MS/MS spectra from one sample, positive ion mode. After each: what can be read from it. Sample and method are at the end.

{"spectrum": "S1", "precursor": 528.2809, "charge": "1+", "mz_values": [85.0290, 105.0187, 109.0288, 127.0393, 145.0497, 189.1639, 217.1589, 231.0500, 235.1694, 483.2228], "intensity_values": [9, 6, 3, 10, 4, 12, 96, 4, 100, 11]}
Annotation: Ion C26H42NO10+, likely [M+NH4]+ of C26H38O10; structure open. Estimated probability 0.96. RT 5.7 min.
Fragment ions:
  85.0290 C4H5O2+
  105.0187 C3H5O4+
  127.0393 C6H7O3+
  189.1639 C14H21+
  217.1589 C15H21O+
  231.0500 C9H11O7+
  235.1694 C15H23O2+
  483.2228 C24H35O10+ loss of C2H7N

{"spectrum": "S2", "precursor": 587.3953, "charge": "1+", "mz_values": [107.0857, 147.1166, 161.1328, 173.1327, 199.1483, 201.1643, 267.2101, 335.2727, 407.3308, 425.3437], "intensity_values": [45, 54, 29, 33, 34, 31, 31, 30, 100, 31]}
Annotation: Composition C35H55O7+; not identified further. Estimated probability 1.00. RT 5.9 min.
Fragment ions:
  107.0857 C8H11+
  147.1166 C11H15+
  161.1328 C12H17+
  173.1327 C13H17+
  199.1483 C15H19+
  201.1643 C15H21+
  407.3308 C29H43O+
  425.3437 C29H45O2+

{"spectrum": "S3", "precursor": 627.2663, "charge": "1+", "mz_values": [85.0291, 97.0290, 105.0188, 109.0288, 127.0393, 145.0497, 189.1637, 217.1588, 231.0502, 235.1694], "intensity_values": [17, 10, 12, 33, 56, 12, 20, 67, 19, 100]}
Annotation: Composition C30H43O14+; not identified further. Estimated probability 0.98. RT 6.1 min.
Fragment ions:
  85.0291 C4H5O2+
  97.0290 C5H5O2+
  105.0188 C3H5O4+
  109.0288 C6H5O2+
  127.0393 C6H7O3+
  145.0497 C6H9O4+
  189.1637 C14H21+
  217.1588 C15H21O+
  231.0502 C9H11O7+
  235.1694 C15H23O2+

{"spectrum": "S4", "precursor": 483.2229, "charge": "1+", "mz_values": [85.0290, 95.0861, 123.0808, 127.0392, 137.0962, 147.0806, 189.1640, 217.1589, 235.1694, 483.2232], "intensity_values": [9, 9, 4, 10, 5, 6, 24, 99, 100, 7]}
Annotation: Composition C24H35O10+; not identified further. Class: Prenol lipids. Estimated probability 0.99. RT 5.7 min.
Fragment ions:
  85.0290 C4H5O2+
  95.0861 C7H11+
  123.0808 C8H11O+
  127.0392 C6H7O3+
  137.0962 C9H13O+
  147.0806 C10H11O+
  189.1640 C14H21+
  217.1589 C15H21O+
  235.1694 C15H23O2+
  483.2232 C24H35O10+ (precursor)

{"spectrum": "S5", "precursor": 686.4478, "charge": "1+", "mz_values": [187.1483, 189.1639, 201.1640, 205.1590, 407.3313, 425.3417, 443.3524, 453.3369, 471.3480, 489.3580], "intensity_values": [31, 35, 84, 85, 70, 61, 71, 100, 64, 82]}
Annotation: Level 3: related to the [M+NH4]+ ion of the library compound, CC1(C)CCC2(C(=O)OC3OC(CO)C(O)C(O)C3O)CCC3(C)C(=CCC4C5(C)CC(O)C(O)C(C)(C)C5C(O)CC43C)C2C1O, with +H2 (+2.0157 Da). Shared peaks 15, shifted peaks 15. So [M+NH4]+ of C36H60O11. The formula is firmer than the structure. RT 5.6 min.
Fragment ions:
  187.1483 C14H19+
  189.1639 C14H21+
  201.1640 C15H21+
  205.1590 C14H21O+
  443.3524 C29H47O3+
  489.3580 C30H49O5+

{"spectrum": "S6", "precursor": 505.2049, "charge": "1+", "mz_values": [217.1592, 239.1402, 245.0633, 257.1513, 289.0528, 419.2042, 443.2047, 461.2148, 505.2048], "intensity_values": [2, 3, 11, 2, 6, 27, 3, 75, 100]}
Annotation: Ion C24H34NaO10+, likely [M+Na]+ of C24H34O10; structure open. Class: Prenol lipids. Estimated probability 0.95. RT 5.7 min.
Fragment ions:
  245.0633 C8H14NaO7+
  289.0528 C9H14NaO9+
  419.2042 C21H32NaO7+ loss of C3H2O3
  461.2148 C23H34NaO8+ loss of CO2
  505.2048 C24H34NaO10+ (precursor)

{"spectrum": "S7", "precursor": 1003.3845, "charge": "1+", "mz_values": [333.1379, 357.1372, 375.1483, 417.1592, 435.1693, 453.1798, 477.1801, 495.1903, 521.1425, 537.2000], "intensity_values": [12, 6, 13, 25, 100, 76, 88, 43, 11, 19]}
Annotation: No confident match or formula. RT 5.7 min.

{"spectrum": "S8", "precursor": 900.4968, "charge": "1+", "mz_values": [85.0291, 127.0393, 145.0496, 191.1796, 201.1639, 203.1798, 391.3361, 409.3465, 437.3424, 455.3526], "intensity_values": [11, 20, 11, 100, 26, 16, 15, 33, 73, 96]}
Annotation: Ion C45H74NO17+, likely [M+NH4]+ of C45H70O17; structure open. Class: Prenol lipids. Estimated probability 0.97. RT 5.8 min.
Fragment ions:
  85.0291 C4H5O2+
  127.0393 C6H7O3+
  145.0496 C6H9O4+
  191.1796 C14H23+
  201.1639 C15H21+
  203.1798 C15H23+
  391.3361 C29H43+
  409.3465 C29H45O+
  437.3424 C30H45O2+
  455.3526 C30H47O3+

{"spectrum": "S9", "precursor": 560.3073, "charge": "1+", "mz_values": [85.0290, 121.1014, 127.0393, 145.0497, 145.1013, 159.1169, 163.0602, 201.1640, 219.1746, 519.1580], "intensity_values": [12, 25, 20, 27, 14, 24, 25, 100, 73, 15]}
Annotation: Ion C27H46NO11+, likely [M+NH4]+ of C27H42O11; structure open. Estimated probability 0.98. RT 5.7 min.
Fragment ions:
  85.0290 C4H5O2+
  121.1014 C9H13+
  127.0393 C6H7O3+
  145.0497 C6H9O4+
  145.1013 C11H13+
  159.1169 C12H15+
  163.0602 C6H11O5+
  201.1640 C15H21+
  219.1746 C15H23O+

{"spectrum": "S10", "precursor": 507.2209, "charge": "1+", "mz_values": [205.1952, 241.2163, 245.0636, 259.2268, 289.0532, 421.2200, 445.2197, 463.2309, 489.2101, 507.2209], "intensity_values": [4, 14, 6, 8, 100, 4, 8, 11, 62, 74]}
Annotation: Ion C24H36NaO10+, likely [M+Na]+ of C24H36O10; structure open. Estimated probability 0.97. RT 5.7 min.
Fragment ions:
  205.1952 C15H25+
  241.2163 C15H29O2+
  245.0636 C8H14NaO7+
  259.2268 C15H31O3+
  289.0532 C9H14NaO9+
  421.2200 C21H34NaO7+ loss of C3H2O3
  445.2197 C23H34NaO7+ loss of CH2O3
  463.2309 C23H36NaO8+ loss of CO2
  489.2101 C24H34NaO9+ loss of H2O
  507.2209 C24H36NaO10+ (precursor)

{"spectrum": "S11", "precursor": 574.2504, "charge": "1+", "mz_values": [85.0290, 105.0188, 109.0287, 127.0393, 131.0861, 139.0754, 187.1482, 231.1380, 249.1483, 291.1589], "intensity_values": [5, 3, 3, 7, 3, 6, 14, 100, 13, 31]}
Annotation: Ion C26H40NO13+, likely [M+NH4]+ of C26H36O13; structure open. Estimated probability 0.99. RT 5.9 min.
Fragment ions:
  85.0290 C4H5O2+
  127.0393 C6H7O3+
  139.0754 C8H11O2+
  187.1482 C14H19+
  231.1380 C15H19O2+
  249.1483 C15H21O3+
  291.1589 C17H23O4+

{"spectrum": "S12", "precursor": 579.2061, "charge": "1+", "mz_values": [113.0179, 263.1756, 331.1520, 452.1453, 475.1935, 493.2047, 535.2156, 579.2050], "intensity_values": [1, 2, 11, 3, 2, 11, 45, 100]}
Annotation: Ion C26H36NaO13+, likely [M+Na]+ of C26H36O13; structure open. Class: Prenol lipids. Estimated probability 0.98. RT 5.9 min.
Fragment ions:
  331.1520 C17H24NaO5+
  493.2047 C23H34NaO10+ loss of C3H2O3
  535.2156 C25H36NaO11+ loss of CO2
  579.2050 C26H36NaO13+ (precursor)

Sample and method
Organism: Petasites hybridus
Mass spectrometer: Orbitrap Fusion
This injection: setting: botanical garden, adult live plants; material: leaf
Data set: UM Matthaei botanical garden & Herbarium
